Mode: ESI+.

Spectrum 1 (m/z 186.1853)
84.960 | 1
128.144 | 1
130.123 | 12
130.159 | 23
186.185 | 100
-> Assigned ions: 130.159 C8H20N+, 130.123 C7H16NO+. C11H24NO+; most likely C11H23NO as [M+H]+. No structure assigned. Class: Carboxylic acids and derivatives. RT = 9.4 min.
Candidates for C11H23NO [M+H]+, with the chance of each: N,N-dibutylpropanamide, CCCCN(CCCC)C(=O)CC, p=31%; none of these, p=69%

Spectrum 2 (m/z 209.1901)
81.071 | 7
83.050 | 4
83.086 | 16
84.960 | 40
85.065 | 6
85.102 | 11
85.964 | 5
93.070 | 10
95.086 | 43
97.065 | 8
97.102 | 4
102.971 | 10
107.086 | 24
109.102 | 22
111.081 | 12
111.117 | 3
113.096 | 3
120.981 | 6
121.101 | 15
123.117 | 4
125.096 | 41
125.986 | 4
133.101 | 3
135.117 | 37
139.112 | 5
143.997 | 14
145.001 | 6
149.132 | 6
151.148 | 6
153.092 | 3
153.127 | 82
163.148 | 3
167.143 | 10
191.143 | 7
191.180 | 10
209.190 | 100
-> Fragment formulas: 153.127 C10H17O+, 135.117 C10H15+, 125.096 C8H13O+, 95.086 C7H11+. Composition C14H25O+; not identified further. RT = 9.4 min

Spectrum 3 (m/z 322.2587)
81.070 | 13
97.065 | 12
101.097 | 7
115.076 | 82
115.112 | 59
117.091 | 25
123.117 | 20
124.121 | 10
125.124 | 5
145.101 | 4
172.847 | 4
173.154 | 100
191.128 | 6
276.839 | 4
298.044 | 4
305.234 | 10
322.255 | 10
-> C16H36NO5+; most likely C16H32O5 as [M+NH4]+. No structure assigned. RT = 9.4 min

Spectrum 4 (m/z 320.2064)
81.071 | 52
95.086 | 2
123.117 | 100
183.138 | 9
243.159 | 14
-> Assigned ions: 123.117 C9H15+, 81.071 C6H9+. Composition C15H30NO6+; not identified further. RT = 9.4 min

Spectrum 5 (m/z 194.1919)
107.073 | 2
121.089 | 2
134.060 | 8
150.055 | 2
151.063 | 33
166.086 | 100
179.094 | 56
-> Unassigned. RT = 9.4 min

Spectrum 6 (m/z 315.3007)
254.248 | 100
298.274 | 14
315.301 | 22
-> Fragment formulas: 298.274 C18H36NO2+, 254.248 C16H32NO+. C18H39N2O2+; most likely C18H38N2O2 as [M+H]+. No structure assigned. RT = 9.5 min.
Candidates for C18H38N2O2 [M+H]+, with the chance of each: N-[2-(2-hydroxyethylamino)ethyl]tetradecanamide, CCCCCCCCCCCCCC(=O)NCCNCCO, p=18%; none of these, p=82%

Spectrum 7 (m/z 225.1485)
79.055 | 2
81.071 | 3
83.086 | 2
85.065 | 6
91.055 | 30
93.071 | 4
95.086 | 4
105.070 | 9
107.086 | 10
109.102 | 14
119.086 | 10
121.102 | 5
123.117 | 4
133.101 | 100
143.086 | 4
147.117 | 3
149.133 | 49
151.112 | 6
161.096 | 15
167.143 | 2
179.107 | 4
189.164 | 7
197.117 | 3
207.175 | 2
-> Main product ions: 149.133 C11H17+, 133.101 C10H13+, 91.055 C7H7+. Composition C13H21O3+; not identified further. RT = 9.5 min

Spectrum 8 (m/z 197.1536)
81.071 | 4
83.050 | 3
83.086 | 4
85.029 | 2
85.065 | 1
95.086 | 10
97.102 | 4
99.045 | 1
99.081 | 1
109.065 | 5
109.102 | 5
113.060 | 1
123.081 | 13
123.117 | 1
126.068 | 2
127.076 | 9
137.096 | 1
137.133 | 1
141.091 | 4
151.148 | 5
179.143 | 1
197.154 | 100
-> Fragment formulas: 151.148 C11H19+, 127.076 C7H11O2+, 123.081 C8H11O+, 109.102 C8H13+, 109.065 C7H9O+, 95.086 C7H11+. C12H21O2+; most likely C12H20O2 as [M+H]+. No structure assigned. RT = 9.6 min.
Candidates for C12H20O2 [M+H]+, with the chance of each: 3,4,5-Trimethyl-5-pentyl-5H-furan-2-one, CCCCCC1(C)OC(=O)C(C)=C1C, p=9%; 2-hexyl-2,5-dimethylfuran-3-one, CCCCCCC1(C)OC(C)=CC1=O, p=4%; 4-hexyl-5,5-dimethylfuran-2-one, CCCCCCC1=CC(=O)OC1(C)C, p=3%; none of these, p=84%

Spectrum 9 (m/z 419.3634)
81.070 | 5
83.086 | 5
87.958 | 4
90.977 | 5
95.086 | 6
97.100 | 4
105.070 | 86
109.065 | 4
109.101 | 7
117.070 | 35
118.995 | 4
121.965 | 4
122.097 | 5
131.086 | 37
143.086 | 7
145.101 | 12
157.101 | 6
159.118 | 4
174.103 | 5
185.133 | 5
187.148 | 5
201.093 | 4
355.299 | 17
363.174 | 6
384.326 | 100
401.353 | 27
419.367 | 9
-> Fragments: 384.326 C26H42NO+, 105.070 C8H9+. C26H47N2O2+; most likely C26H46N2O2 as [M+H]+. No structure assigned. RT = 9.6 min

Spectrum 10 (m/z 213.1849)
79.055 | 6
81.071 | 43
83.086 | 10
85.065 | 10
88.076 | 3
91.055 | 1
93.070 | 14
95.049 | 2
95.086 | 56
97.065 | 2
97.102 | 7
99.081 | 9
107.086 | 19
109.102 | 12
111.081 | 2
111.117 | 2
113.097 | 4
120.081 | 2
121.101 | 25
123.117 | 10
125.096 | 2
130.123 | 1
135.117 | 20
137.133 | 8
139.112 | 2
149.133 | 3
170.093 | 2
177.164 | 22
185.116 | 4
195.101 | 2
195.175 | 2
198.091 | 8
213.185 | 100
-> Fragments: 177.164 C13H21+, 135.117 C10H15+, 107.086 C8H11+, 95.086 C7H11+, 93.070 C7H9+, 81.071 C6H9+. C13H25O2+; most likely C13H24O2 as [M+H]+. No structure assigned. RT = 9.6 min

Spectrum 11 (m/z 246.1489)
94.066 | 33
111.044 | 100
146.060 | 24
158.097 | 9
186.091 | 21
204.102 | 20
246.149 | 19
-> Fragments: 204.102 C12H14NO2+, 186.091 C12H12NO+, 158.097 C11H12N+, 146.060 C9H8NO+, 111.044 C6H7O2+, 94.066 C6H8N+. C15H20NO2+; most likely C15H19NO2 as [M+H]+. No structure assigned. RT = 9.6 min

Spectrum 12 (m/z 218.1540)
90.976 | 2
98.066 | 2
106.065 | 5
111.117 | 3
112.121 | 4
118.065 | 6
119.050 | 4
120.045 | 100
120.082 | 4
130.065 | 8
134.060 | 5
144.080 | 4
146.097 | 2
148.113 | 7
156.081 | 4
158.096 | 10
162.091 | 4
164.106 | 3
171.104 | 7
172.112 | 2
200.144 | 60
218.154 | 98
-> Assigned ions: 200.144 C14H18N+, 158.096 C11H12N+, 148.113 C10H14N+, 130.065 C9H8N+, 120.045 C7H6NO+, 118.065 C8H8N+. C14H20NO+; most likely C14H19NO as [M+H]+. No structure assigned. RT = 9.6 min

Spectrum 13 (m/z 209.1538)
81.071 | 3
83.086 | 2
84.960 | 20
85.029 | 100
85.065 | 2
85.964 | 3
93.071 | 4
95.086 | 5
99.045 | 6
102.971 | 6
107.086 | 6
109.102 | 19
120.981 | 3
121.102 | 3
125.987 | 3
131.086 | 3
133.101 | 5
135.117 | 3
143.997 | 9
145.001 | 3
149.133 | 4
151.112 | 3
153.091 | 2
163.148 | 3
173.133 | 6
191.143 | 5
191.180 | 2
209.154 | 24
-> Fragments: 109.102 C8H13+, 107.086 C8H11+, 85.029 C4H5O2+. Composition C13H21O2+; not identified further. RT = 9.7 min

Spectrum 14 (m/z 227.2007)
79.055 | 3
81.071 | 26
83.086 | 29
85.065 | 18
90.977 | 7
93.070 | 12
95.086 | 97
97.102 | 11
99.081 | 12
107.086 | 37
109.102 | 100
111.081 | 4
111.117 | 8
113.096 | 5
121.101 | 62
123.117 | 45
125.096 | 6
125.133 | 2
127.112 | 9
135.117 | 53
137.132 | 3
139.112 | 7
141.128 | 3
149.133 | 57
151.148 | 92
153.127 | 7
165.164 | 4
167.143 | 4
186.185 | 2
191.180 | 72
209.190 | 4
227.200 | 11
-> Assigned ions: 151.148 C11H19+, 109.102 C8H13+, 95.086 C7H11+. Composition C14H27O2+; not identified further. RT = 9.7 min

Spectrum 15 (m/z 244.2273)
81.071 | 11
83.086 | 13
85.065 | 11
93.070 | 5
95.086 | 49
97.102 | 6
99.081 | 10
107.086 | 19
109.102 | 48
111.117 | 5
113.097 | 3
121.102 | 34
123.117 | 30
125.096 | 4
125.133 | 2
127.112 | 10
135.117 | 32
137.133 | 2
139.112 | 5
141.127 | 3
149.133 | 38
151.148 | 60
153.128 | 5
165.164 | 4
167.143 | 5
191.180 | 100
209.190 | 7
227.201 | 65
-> Composition C14H30NO2+; not identified further. RT = 9.7 min

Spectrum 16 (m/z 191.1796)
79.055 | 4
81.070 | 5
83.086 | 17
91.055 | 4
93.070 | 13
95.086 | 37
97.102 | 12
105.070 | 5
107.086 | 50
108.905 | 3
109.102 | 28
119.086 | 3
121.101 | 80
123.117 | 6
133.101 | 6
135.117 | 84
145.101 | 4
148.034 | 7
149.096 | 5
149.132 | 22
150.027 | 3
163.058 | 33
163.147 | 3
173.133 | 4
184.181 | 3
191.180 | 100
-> Fragment formulas: 135.117 C10H15+, 121.101 C9H13+. Composition C14H23+; not identified further. RT = 9.7 min

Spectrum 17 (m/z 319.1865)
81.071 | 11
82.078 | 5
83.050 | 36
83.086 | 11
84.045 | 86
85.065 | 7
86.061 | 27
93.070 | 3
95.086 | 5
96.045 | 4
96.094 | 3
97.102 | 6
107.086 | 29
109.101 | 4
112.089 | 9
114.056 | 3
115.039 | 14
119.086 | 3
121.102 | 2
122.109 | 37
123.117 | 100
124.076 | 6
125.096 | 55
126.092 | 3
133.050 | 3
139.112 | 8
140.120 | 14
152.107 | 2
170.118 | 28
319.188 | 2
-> Peaks explained: 123.117 C9H15+, 84.045 C4H6NO+. Ion C14H27N2O6+; neutral C14H26N2O6, RDBE 3; structure open. RT = 9.7 min

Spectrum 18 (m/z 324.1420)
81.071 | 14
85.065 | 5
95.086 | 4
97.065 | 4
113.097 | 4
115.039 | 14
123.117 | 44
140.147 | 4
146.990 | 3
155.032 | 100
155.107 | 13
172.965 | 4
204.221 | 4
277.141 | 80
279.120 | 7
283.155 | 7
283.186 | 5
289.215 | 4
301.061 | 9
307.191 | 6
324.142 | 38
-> Fragment formulas: 155.032 C5H8NaO4+, 123.117 C9H15+. C14H23NNaO6+; most likely C14H23NO6 as [M+Na]+. No structure assigned. Class: Fatty Acyls. RT = 9.7 min

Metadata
Source given for the study: environmental samples
Instrument: Q Exactive
Setting: surface seawater, pier
Method: acidic mobile phase
Material: seawater dissolved organic matter
Title: 2D-DOM I
MassIVE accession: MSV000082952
